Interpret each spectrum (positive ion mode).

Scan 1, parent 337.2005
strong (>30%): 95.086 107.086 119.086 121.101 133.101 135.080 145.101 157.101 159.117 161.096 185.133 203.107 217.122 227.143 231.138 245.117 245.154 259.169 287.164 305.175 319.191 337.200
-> The ion is C19H29O5+. tR 9.2 min.
Peaks: 95.086 = C7H11+; 107.086 = C8H11+; 119.086 = C9H11+; 185.133 = C14H17+; 203.107 = C13H15O2+; 217.122 = C14H17O2+; 227.143 = C16H19O+; 231.138 = C15H19O2+; 245.154 = C16H21O2+ loss of C3H8O3; 259.169 = C17H23O2+ loss of C2H6O3; 287.164 = C18H23O3+ loss of CH6O2; 305.175 = C18H25O4+ loss of CH4O; 319.191 = C19H27O4+ loss of H2O; 337.200 = precursor

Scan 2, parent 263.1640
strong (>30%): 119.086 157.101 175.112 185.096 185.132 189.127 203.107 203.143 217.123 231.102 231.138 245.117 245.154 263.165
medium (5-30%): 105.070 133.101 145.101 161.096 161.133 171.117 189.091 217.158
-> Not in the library, but it fragments like Damsin (C=C1C(=O)OC2C1CCC(C)C1CCC(=O)C12C) offset by +14.0157 = +CH2. Ion C16H23O3+, neutral C16H22O3. The formula is firmer than the structure. tR 9.2 min.
Peaks: 105.070 = C8H9+; 119.086 = C9H11+; 161.133 = C12H17+; 171.117 = C13H15+ loss of C3H8O3; 185.096 = C13H13O+ loss of C3H10O2; 185.132 = C14H17+ loss of C2H6O3; 189.091 = C12H13O2+ loss of C4H10O; 189.127 = C13H17O+ loss of C3H6O2; 203.107 = C13H15O2+ loss of C3H8O; 203.143 = C14H19O+ loss of C2H4O2; 217.158 = C15H21O+ loss of CH2O2; 231.138 = C15H19O2+ loss of CH4O; 245.154 = C16H21O2+ loss of H2O; 263.165 = precursor

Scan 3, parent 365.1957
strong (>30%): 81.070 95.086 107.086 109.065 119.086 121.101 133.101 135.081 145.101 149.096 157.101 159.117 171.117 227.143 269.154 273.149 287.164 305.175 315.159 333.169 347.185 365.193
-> Unassigned. tR 9.3 min.

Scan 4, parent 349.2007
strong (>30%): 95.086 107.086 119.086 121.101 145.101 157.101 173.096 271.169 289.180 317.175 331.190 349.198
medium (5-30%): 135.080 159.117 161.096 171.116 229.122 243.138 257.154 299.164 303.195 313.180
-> Unassigned. tR 9.4 min.

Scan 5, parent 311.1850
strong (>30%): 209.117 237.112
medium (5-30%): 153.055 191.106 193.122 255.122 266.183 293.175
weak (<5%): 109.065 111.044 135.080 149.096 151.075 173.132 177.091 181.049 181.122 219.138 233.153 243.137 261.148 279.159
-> Tentative composition C17H27O5+. tR 9.4 min.
Peaks: 109.065 = C7H9O+; 111.044 = C6H7O2+; 153.055 = C8H9O3+; 181.049 = C9H9O4+; 191.106 = C12H15O2+; 193.122 = C12H17O2+; 209.117 = C12H17O3+; 237.112 = C13H17O4+ loss of C4H10O; 255.122 = C13H19O5+ loss of C4H8; 261.148 = C16H21O3+ loss of CH6O2; 293.175 = C17H25O4+ loss of H2O

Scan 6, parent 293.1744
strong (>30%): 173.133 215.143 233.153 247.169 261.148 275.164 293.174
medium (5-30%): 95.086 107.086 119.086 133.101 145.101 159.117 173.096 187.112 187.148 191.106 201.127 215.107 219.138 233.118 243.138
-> The ion is C17H25O4+. tR 9.4 min.
Peaks: 95.086 = C7H11+; 107.086 = C8H11+; 119.086 = C9H11+; 173.133 = C13H17+; 187.148 = C14H19+; 191.106 = C12H15O2+; 201.127 = C14H17O+ loss of C3H8O3; 215.107 = C14H15O2+ loss of C3H10O2; 215.143 = C15H19O+ loss of C2H6O3; 219.138 = C14H19O2+ loss of C3H6O2; 233.118 = C14H17O3+ loss of C3H8O; 233.153 = C15H21O2+ loss of C2H4O2; 243.138 = C16H19O2+ loss of CH6O2; 247.169 = C16H23O2+ loss of CH2O2; 261.148 = C16H21O3+ loss of CH4O; 275.164 = C17H23O3+ loss of H2O; 293.174 = precursor

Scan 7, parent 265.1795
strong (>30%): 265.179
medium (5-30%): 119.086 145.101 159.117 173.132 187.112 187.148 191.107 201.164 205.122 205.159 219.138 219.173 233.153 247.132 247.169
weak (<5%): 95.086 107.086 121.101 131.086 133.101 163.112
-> The ion is C16H25O3+. tR 9.4 min.
Peaks: 95.086 = C7H11+; 107.086 = C8H11+; 119.086 = C9H11+; 131.086 = C10H11+; 163.112 = C11H15O+; 173.132 = C13H17+ loss of C3H8O3; 187.148 = C14H19+ loss of C2H6O3; 191.107 = C12H15O2+ loss of C4H10O; 201.164 = C15H21+ loss of CH2O2 + H2O; 205.122 = C13H17O2+ loss of C3H8O; 205.159 = C14H21O+ loss of C2H4O2; 219.138 = C14H19O2+ loss of C2H6O; 233.153 = C15H21O2+ loss of CH4O; 247.169 = C16H23O2+ loss of H2O; 265.179 = precursor

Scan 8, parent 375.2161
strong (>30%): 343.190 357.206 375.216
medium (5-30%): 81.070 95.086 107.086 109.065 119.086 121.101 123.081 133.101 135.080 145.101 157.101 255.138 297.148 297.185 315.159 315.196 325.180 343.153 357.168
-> The ion is C22H31O5+. tR 9.4 min.
Peaks: 81.070 = C6H9+; 95.086 = C7H11+; 107.086 = C8H11+; 109.065 = C7H9O+; 119.086 = C9H11+; 255.138 = C17H19O2+; 297.148 = C19H21O3+ loss of C3H10O2; 297.185 = C20H25O2+ loss of C2H6O3; 315.159 = C19H23O4+ loss of C3H8O; 315.196 = C20H27O3+ loss of C2H4O2; 325.180 = C21H25O3+ loss of CH6O2; 343.190 = C21H27O4+ loss of CH4O; 357.206 = C22H29O4+ loss of H2O; 375.216 = precursor

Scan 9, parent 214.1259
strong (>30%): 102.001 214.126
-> Best structure, with high confidence: Octhilinone, CCCCCCCCn1sccc1=O (C11H19NOS, [M+H]+). tR 9.4 min.
Peaks: 102.001 = C3H4NOS+; 214.126 = precursor
Ranked candidates for C11H19NOS [M+H]+: Octhilinone, CCCCCCCCn1sccc1=O (0.93); 2-octoxy-1,3-thiazole, CCCCCCCCOc1nccs1 (0.03); none of these (0.04)

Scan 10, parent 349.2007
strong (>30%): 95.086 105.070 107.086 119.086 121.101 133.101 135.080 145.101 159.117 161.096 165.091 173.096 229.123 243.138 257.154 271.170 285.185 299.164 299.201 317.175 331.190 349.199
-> No confident match or formula. tR 9.5 min.

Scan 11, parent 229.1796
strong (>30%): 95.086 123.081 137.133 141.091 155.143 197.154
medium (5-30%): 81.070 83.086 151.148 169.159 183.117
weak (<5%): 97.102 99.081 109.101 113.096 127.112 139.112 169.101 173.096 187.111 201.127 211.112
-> Ion C13H25O3+, likely [M+H]+ of C13H24O3; structure open. tR 9.5 min.
Peaks: 81.070 = C6H9+; 83.086 = C6H11+; 95.086 = C7H11+; 99.081 = C6H11O+; 137.133 = C10H17+ loss of C3H8O3; 139.112 = C9H15O+ loss of C4H10O2; 141.091 = C8H13O2+ loss of C5H12O; 151.148 = C11H19+ loss of C2H6O3; 155.143 = C10H19O+ loss of C3H6O2; 169.159 = C11H21O+ loss of C2H4O2; 197.154 = C12H21O2+ loss of CH4O

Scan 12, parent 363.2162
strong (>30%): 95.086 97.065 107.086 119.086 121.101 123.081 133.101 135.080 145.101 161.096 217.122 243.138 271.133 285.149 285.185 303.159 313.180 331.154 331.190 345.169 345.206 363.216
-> The ion is C21H31O5+. tR 9.5 min.
Peaks: 95.086 = C7H11+; 97.065 = C6H9O+; 107.086 = C8H11+; 119.086 = C9H11+; 217.122 = C14H17O2+; 243.138 = C16H19O2+; 285.149 = C18H21O3+ loss of C3H10O2; 285.185 = C19H25O2+ loss of C2H6O3; 303.159 = C18H23O4+ loss of C3H8O; 313.180 = C20H25O3+ loss of CH6O2; 331.190 = C20H27O4+ loss of CH4O; 345.206 = C21H29O4+ loss of H2O; 363.216 = precursor
Ranked candidates for C21H30O5 [M+H]+: COC1CC2C3(C)CCC(OC3=O)C2(C)C23CCC(C(C)C)(C=C12)OO3 (0.06); CC(C)C12C=C3C(O)CC4C5(C)CCC(OC(=O)C5)C4(C)C3(CC1)OO2 (0.04); 17,21-dihydroxy-5beta-pregnane-3,11,20-trione, CC12CCC(=O)CC1CCC1C2C(=O)CC2(C)C1CCC2(O)C(=O)CO (0.04); COC(=O)C1CC(=O)C(C(C)C)CC2=C(C)C3CCC(C)(O2)C3C(=O)C1 (0.03); none of these (0.83)

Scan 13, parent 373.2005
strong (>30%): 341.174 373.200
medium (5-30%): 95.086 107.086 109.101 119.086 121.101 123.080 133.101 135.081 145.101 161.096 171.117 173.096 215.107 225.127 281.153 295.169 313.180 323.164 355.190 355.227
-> The ion is C22H29O5+. tR 9.6 min.
Peaks: 95.086 = C7H11+; 107.086 = C8H11+; 109.101 = C8H13+; 119.086 = C9H11+; 171.117 = C13H15+; 215.107 = C14H15O2+; 225.127 = C16H17O+; 281.153 = C19H21O2+ loss of C3H8O3; 295.169 = C20H23O2+ loss of C2H6O3; 313.180 = C20H25O3+ loss of C2H4O2; 323.164 = C21H23O3+ loss of CH6O2; 341.174 = C21H25O4+ loss of CH4O; 355.190 = C22H27O4+ loss of H2O; 373.200 = precursor

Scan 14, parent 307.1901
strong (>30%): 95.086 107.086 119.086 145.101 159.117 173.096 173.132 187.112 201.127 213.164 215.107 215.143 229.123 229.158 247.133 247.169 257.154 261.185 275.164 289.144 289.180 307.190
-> The ion is C18H27O4+. tR 9.6 min.
Peaks: 95.086 = C7H11+; 107.086 = C8H11+; 119.086 = C9H11+; 173.132 = C13H17+; 201.127 = C14H17O+; 213.164 = C16H21+ loss of C2H6O4; 215.143 = C15H19O+ loss of C3H8O3; 229.123 = C15H17O2+ loss of C3H10O2; 229.158 = C16H21O+ loss of C2H6O3; 247.133 = C15H19O3+ loss of C3H8O; 247.169 = C16H23O2+ loss of C2H4O2; 257.154 = C17H21O2+ loss of CH6O2; 261.185 = C17H25O2+ loss of CH2O2; 275.164 = C17H23O3+ loss of CH4O; 289.180 = C18H25O3+ loss of H2O; 307.190 = precursor

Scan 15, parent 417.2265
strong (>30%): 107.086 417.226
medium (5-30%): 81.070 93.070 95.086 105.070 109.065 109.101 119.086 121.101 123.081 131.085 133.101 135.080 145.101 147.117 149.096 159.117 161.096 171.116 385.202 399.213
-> The ion is C24H33O6+. tR 9.6 min.
Peaks: 81.070 = C6H9+; 93.070 = C7H9+; 95.086 = C7H11+; 105.070 = C8H9+; 107.086 = C8H11+; 109.065 = C7H9O+; 109.101 = C8H13+; 119.086 = C9H11+; 131.085 = C10H11+; 147.117 = C11H15+; 171.116 = C13H15+; 417.226 = precursor

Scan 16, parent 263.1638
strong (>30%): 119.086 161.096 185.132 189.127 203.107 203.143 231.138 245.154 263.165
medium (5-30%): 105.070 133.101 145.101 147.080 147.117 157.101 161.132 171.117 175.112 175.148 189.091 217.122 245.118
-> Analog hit: parthenolide | C=C1C(=O)OC2C1CCC(C)=CCCC1(C)OC21 | [M+H]+ | delta +14.0157 | +CH2. That gives C16H22O3 ([M+H]+). Probably one more CH2 (methylated form or homolog); the site is not known. The link is tentative. tR 9.6 min.
Peaks: 105.070 = C8H9+; 119.086 = C9H11+; 147.080 = C10H11O+; 147.117 = C11H15+; 161.132 = C12H17+; 171.117 = C13H15+ loss of C3H8O3; 175.148 = C13H19+ loss of C3H4O3; 185.132 = C14H17+ loss of C2H6O3; 189.091 = C12H13O2+ loss of C4H10O; 189.127 = C13H17O+ loss of C3H6O2; 203.107 = C13H15O2+ loss of C3H8O; 203.143 = C14H19O+ loss of C2H4O2; 217.122 = C14H17O2+ loss of C2H6O; 231.138 = C15H19O2+ loss of CH4O; 245.154 = C16H21O2+ loss of H2O; 263.165 = precursor

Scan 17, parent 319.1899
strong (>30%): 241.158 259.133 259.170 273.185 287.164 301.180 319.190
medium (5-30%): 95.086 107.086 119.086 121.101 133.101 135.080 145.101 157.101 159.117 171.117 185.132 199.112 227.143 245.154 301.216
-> The ion is C19H27O4+. tR 9.6 min.
Peaks: 95.086 = C7H11+; 107.086 = C8H11+; 119.086 = C9H11+; 171.117 = C13H15+; 185.132 = C14H17+; 199.112 = C14H15O+; 227.143 = C16H19O+ loss of C3H8O3; 241.158 = C17H21O+ loss of C2H6O3; 245.154 = C16H21O2+ loss of C3H6O2; 259.133 = C16H19O3+ loss of C3H8O; 259.170 = C17H23O2+ loss of C2H4O2; 273.185 = C18H25O2+ loss of CH2O2; 287.164 = C18H23O3+ loss of CH4O; 301.180 = C19H25O3+ loss of H2O; 319.190 = precursor

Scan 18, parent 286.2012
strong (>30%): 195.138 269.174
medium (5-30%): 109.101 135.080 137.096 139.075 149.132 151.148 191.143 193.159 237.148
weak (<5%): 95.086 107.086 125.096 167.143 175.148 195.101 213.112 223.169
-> The ion is C15H28NO4+. tR 9.7 min.
Peaks: 109.101 = C8H13+; 137.096 = C9H13O+; 139.075 = C8H11O2+; 149.132 = C11H17+; 151.148 = C11H19+; 167.143 = C11H19O+; 191.143 = C13H19O+ loss of C2H9NO3; 193.159 = C13H21O+ loss of C2H7NO3; 195.138 = C12H19O2+ loss of C3H9NO2; 237.148 = C14H21O3+ loss of CH7NO; 269.174 = C15H25O4+ loss of NH3

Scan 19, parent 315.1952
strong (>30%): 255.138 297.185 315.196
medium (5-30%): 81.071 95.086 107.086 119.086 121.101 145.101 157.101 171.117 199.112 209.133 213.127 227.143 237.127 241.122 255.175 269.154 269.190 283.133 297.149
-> The ion is C20H27O3+. tR 9.7 min.
Peaks: 81.071 = C6H9+; 95.086 = C7H11+; 107.086 = C8H11+; 119.086 = C9H11+; 171.117 = C13H15+; 199.112 = C14H15O+; 209.133 = C16H17+; 213.127 = C15H17O+; 227.143 = C16H19O+ loss of C4H8O2; 237.127 = C17H17O+ loss of C3H10O2; 241.122 = C16H17O2+ loss of C4H10O; 255.138 = C17H19O2+ loss of C3H8O; 255.175 = C18H23O+ loss of C2H4O2; 269.154 = C18H21O2+ loss of C2H6O; 269.190 = C19H25O+ loss of CH2O2; 297.185 = C20H25O2+ loss of H2O; 315.196 = precursor

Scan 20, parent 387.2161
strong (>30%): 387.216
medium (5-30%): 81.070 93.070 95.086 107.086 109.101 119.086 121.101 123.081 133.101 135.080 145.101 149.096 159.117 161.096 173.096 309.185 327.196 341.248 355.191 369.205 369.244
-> The ion is C23H31O5+. tR 9.8 min.
Peaks: 81.070 = C6H9+; 93.070 = C7H9+; 95.086 = C7H11+; 107.086 = C8H11+; 109.101 = C8H13+; 119.086 = C9H11+; 309.185 = C21H25O2+ loss of C2H6O3; 327.196 = C21H27O3+ loss of C2H4O2; 355.191 = C22H27O4+ loss of CH4O; 369.205 = C23H29O4+ loss of H2O; 387.216 = precursor

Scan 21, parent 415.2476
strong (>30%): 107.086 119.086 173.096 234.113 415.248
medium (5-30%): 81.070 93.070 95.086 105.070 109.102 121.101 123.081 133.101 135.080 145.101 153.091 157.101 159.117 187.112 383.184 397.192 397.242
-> The ion is C25H35O5+. tR 9.8 min.
Peaks: 81.070 = C6H9+; 93.070 = C7H9+; 95.086 = C7H11+; 105.070 = C8H9+; 107.086 = C8H11+; 109.102 = C8H13+; 119.086 = C9H11+; 153.091 = C9H13O2+; 415.248 = precursor

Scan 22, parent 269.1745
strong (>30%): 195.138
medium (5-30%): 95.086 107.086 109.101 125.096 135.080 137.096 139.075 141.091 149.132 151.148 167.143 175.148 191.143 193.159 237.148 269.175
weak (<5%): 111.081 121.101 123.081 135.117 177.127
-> Ion C15H25O4+, likely [M+H]+ of C15H24O4; structure open. tR 9.8 min.
Peaks: 95.086 = C7H11+; 107.086 = C8H11+; 109.101 = C8H13+; 125.096 = C8H13O+; 137.096 = C9H13O+; 139.075 = C8H11O2+; 141.091 = C8H13O2+; 149.132 = C11H17+; 151.148 = C11H19+; 167.143 = C11H19O+; 175.148 = C13H19+ loss of C2H6O4; 191.143 = C13H19O+ loss of C2H6O3; 193.159 = C13H21O+ loss of C2H4O3; 195.138 = C12H19O2+ loss of C3H6O2; 237.148 = C14H21O3+ loss of CH4O; 269.175 = precursor

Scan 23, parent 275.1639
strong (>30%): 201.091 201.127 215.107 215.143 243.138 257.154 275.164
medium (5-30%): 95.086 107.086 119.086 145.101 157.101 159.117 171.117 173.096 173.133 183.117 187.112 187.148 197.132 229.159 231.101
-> The ion is C17H23O3+. tR 9.8 min.
Peaks: 95.086 = C7H11+; 107.086 = C8H11+; 119.086 = C9H11+; 171.117 = C13H15+; 173.133 = C13H17+; 183.117 = C14H15+ loss of C3H8O3; 187.148 = C14H19+ loss of C3H4O3; 197.132 = C15H17+ loss of C2H6O3; 201.091 = C13H13O2+ loss of C4H10O; 201.127 = C14H17O+ loss of C3H6O2; 215.107 = C14H15O2+ loss of C3H8O; 215.143 = C15H19O+ loss of C2H4O2; 229.159 = C16H21O+ loss of CH2O2; 231.101 = C14H15O3+ loss of C3H8; 243.138 = C16H19O2+ loss of CH4O; 257.154 = C17H21O2+ loss of H2O; 275.164 = precursor

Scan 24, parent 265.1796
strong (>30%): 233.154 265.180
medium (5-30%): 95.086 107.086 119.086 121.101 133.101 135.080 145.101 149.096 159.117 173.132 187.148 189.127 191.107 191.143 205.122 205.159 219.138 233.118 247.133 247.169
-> Ion C16H25O3+, likely [M+H]+ of C16H24O3; structure open. tR 9.9 min.
Peaks: 95.086 = C7H11+; 107.086 = C8H11+; 119.086 = C9H11+; 173.132 = C13H17+ loss of C3H8O3; 187.148 = C14H19+ loss of C2H6O3; 189.127 = C13H17O+ loss of C3H8O2; 191.107 = C12H15O2+ loss of C4H10O; 191.143 = C13H19O+ loss of C3H6O2; 205.122 = C13H17O2+ loss of C3H8O; 205.159 = C14H21O+ loss of C2H4O2; 219.138 = C14H19O2+ loss of C2H6O; 233.154 = C15H21O2+ loss of CH4O; 247.169 = C16H23O2+ loss of H2O; 265.180 = precursor

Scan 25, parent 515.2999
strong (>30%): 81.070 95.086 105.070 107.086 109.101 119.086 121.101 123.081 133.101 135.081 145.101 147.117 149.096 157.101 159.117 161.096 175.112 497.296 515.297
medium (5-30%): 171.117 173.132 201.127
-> Unknown. tR 9.9 min.

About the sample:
Source given for the study: environmental samples
Mass spectrometer: Q Exactive
Preparation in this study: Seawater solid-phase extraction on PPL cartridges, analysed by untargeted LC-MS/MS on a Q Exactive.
Extract: PPL solid-phase extraction
Material: coastal sea water DOM
Project: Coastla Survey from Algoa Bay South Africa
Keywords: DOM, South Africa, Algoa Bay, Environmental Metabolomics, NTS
